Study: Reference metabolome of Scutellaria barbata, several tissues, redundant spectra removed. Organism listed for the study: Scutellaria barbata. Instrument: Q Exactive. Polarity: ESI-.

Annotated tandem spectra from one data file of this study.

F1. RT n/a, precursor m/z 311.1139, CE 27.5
> 50 %: 71.014 [C3H3O2-] 85.030 [C4H5O2-] 113.025 [C5H5O3-] | 20–50 %: 59.014 [C2H3O2-] 73.030 [C3H5O2-] 134.038 [C8H6O2-•] 149.061 [C9H9O2-] 311.115 [C15H19O7- precursor] | 5–20 %: 57.035 [C3H5O-] 83.014 [C4H3O2-] 87.009 [C3H3O3-] 89.025 [C3H5O3-] 95.014 [C5H3O2-] 99.009 [C4H3O3-] 101.025 [C4H5O3-] 122.038 267.124 [C14H19O5-] | ≤ 5 %: 55.019 [C3H3O-]
Best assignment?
C15H19O7-; most likely C15H20O7 as [M-H]-. No structure assigned.

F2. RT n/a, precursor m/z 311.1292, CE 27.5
> 50 %: 119.050 [C8H7O-] | 20–50 %: 293.119 [C19H17O3-] 311.129 [C19H19O4- precursor] | 5–20 %: 93.035 [C6H5O-] 145.030 [C9H5O2-] 161.061 [C10H9O2-] 241.087 [C15H13O3-] 253.087 [C16H13O3-] 264.079 283.133 [C18H19O3-] | ≤ 5 %: 117.035 [C8H5O-] 120.054 121.030 137.061 [C8H9O2-] 191.071 [C11H11O3-] 205.087 249.128 [C18H17O-] 265.123
Annotation?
C19H19O4-; most likely C19H20O4 as [M-H]-. No structure assigned.

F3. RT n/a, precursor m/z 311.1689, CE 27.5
> 50 %: 183.012 [C8H7O3S-] 311.169 [C17H27O3S- precursor] | ≤ 5 %: 79.957 96.960 98.956 119.050 170.005 184.018 197.028 198.036 225.059 239.075
Identity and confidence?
C17H27O3S-; most likely C17H28O3S as [M-H]-. No structure assigned. Class: Benzene and substituted derivatives.
Ranked candidates for C17H28O3S [M-H]-: 4-undecan-3-ylbenzenesulfonic acid, CCCCCCCCC(CC)c1ccc(S(=O)(=O)O)cc1, p=0.13 | 4-undecan-6-ylbenzenesulfonic acid, CCCCCC(CCCCC)c1ccc(S(=O)(=O)O)cc1, p=0.11 | C11-LAS, CCCCCCC(CCCC)c1ccc(S(=O)(=O)O)cc1, p=0.07 | 4-undecan-2-ylbenzenesulfonic acid, CCCCCCCCCC(C)c1ccc(S(=O)(=O)O)cc1, p=0.07 | not listed, p=0.62

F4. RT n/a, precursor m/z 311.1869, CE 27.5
> 50 %: 267.197 [C16H27O3-] | 20–50 %: 293.176 [C17H25O4-] 311.188 [C17H27O5- precursor] | 5–20 %: 268.200 275.166 [C17H23O3-] | ≤ 5 %: 121.030 122.038 136.053 167.144 223.207 249.185 [C16H25O2-] 293.210 294.180
Best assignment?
C17H27O5-; most likely C17H28O5 as [M-H]-. No structure assigned.
Ranked candidates for C17H28O5 [M-H]-: 11-(2-hydroxy-3,4-dimethyl-5-oxofuran-2-yl)undecanoic acid, CC1=C(C)C(O)(CCCCCCCCCCC(=O)O)OC1=O, p=0.35 | not listed, p=0.65

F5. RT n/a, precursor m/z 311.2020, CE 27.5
> 50 %: 149.097 [C10H13O-] 311.202 [C21H27O2- precursor] | 5–20 %: 183.012 | ≤ 5 %: 133.066 150.101 184.019
Which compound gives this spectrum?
C21H27O2-; most likely C21H28O2 as [M-H]-. No structure assigned.
Ranked candidates for C21H28O2 [M-H]-: 4-tert-butyl-2-[(5-tert-butyl-2-hydroxyphenyl)methyl]phenol, CC(C)(C)c1ccc(O)c(Cc2cc(C(C)(C)C)ccc2O)c1, p=0.13 | Cc1ccc(C(C)C)c(O)c1Cc1c(C)ccc(C(C)C)c1O, p=0.09 | 2-tert-butyl-6-[(3-tert-butyl-2-hydroxyphenyl)methyl]phenol, CC(C)(C)c1cccc(Cc2cccc(C(C)(C)C)c2O)c1O, p=0.05 | 4-butan-2-yl-2-[(5-butan-2-yl-2-hydroxyphenyl)methyl]phenol, CCC(C)c1ccc(O)c(Cc2cc(C(C)CC)ccc2O)c1, p=0.04 | Cc1cc(Cc2cc(C)c(C(C)C)cc2O)c(O)cc1C(C)C, p=0.03 | not listed, p=0.66

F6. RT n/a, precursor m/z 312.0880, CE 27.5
> 50 %: 270.077 [C15H12NO4-] 312.088 [C17H14NO5- precursor] | 20–50 %: 242.083 [C14H12NO3-] 283.025 298.048 | 5–20 %: 98.025 [C4H4NO2-] 123.033 135.033 [C7H5NO2-•] 136.988 140.036 [C6H6NO3-] 151.028 [C7H5NO3-•] 164.983 171.103 255.030 | ≤ 5 %: 134.025 [C7H4NO2-] 192.031 [C9H6NO4-] 226.088 [C14H12NO2-] 271.081
Identity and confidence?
C17H14NO5-; most likely C17H15NO5 as [M-H]-. No structure assigned.

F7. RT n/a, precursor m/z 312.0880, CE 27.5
> 50 %: 242.082 [C14H12NO3-] 270.077 [C15H12NO4-] 312.088 [C17H14NO5- precursor] | 20–50 %: 283.025 | 5–20 %: 98.025 [C4H4NO2-] 123.033 [C6H5NO2-•] 135.033 [C7H5NO2-•] 140.036 [C6H6NO3-] 151.028 [C7H5NO3-•] 192.030 [C9H6NO4-] 271.080 298.048 | ≤ 5 %: 134.025 [C7H4NO2-] 138.020 [C6H4NO3-] 226.087 [C14H12NO2-] 228.066 [C13H10NO3-] 243.086 255.031
Which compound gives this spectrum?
C17H14NO5-; most likely C17H15NO5 as [M-H]-. No structure assigned.

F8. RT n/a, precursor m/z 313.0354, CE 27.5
> 50 %: 313.036 [C16H9O7- precursor] | 20–50 %: 117.035 [C8H5O-] 123.009 | 5–20 %: 92.998 99.009 [C4H3O3-] 185.025 194.994 226.027 281.009 | ≤ 5 %: 63.995 65.003 68.998 [C3HO2-] 118.038 124.012 154.043 161.025 [C9H5O3-] 198.032 209.025
Which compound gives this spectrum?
C16H9O7-; most likely C16H10O7 as [M-H]-. No structure assigned.

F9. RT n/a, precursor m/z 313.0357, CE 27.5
> 50 %: 313.036 [C16H9O7- precursor] | 20–50 %: 117.035 [C8H5O-] 123.009 | 5–20 %: 92.998 99.009 [C4H3O3-] 185.025 194.994 226.027 281.009 | ≤ 5 %: 63.995 65.003 [C4HO-] 68.998 [C3HO2-] 118.038 124.012 154.043 161.025 [C9H5O3-] 198.032 209.025
Identity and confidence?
C16H9O7-; most likely C16H10O7 as [M-H]-. No structure assigned.

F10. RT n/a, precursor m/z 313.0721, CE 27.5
> 50 %: 269.082 [C16H13O4-] 313.072 [C17H13O6- precursor] | 5–20 %: 77.040 [C6H5-] 79.019 [C5H3O-] 97.030 [C5H5O2-] 121.030 [C7H5O2-] 164.983 165.019 [C8H5O4-] 171.046 [C11H7O2-] 183.082 [C13H11O-] 225.093 [C15H13O2-] 227.072 [C14H11O3-] 253.051 [C15H9O4-] 270.086 281.046 [C16H9O5-] 283.025 298.048 [C16H10O6-•] | ≤ 5 %: 151.004
Annotation?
C17H13O6-; most likely C17H14O6 as [M-H]-. No structure assigned.

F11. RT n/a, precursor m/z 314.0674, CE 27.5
> 50 %: 65.999 [C3NO-] | 20–50 %: 270.077 [C15H12NO4-] | 5–20 %: 98.025 [C4H4NO2-] 122.025 [C6H4NO2-] 171.045 [C11H7O2-] 203.071 314.069 [C16H12NO6- precursor] | ≤ 5 %: 63.011 68.998 [C3HO2-] 75.009 89.998 99.009 [C4H3O3-] 133.066 161.061 177.979 282.043 284.028 299.052
What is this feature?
C16H12NO6-; most likely C16H13NO6 as [M-H]-. No structure assigned.

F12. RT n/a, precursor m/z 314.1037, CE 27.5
> 50 %: 81.035 [C5H5O-] 145.066 [C10H9O-] 314.104 [C17H16NO5- precursor] | 20–50 %: 124.041 [C6H6NO2-] 187.076 [C12H11O2-] 270.114 [C16H16NO3-] 297.004 | 5–20 %: 65.003 [C4HO-] 82.030 [C4H4NO-] 121.066 [C8H9O-] 122.061 [C7H8NO-] 130.042 136.988 146.061 [C9H8NO-] 164.072 [C9H10NO2-] 172.053 211.076 [C14H11O2-] 269.009
Identity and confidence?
C17H16NO5-; most likely C17H17NO5 as [M-H]-. No structure assigned.
Ranked candidates: Cc1noc(C)c1C(O)Cc1cc2cc(CC(=O)O)ccc2o1 as [M-H]-, p=0.18 | CC(OCc1ccccc1)C1Cc2occ(C(=O)O)c2C(=O)N1 as [M-H]-, p=0.08 | 4-(3-methyl-5-isoxazolyl)-5-phenylcyclohexane-1,3-dione, Cc1cc(C2C(=O)CC(=O)CC2c2ccccc2)on1 as [M+HCOO]-, p=0.04 | not listed, p=0.70
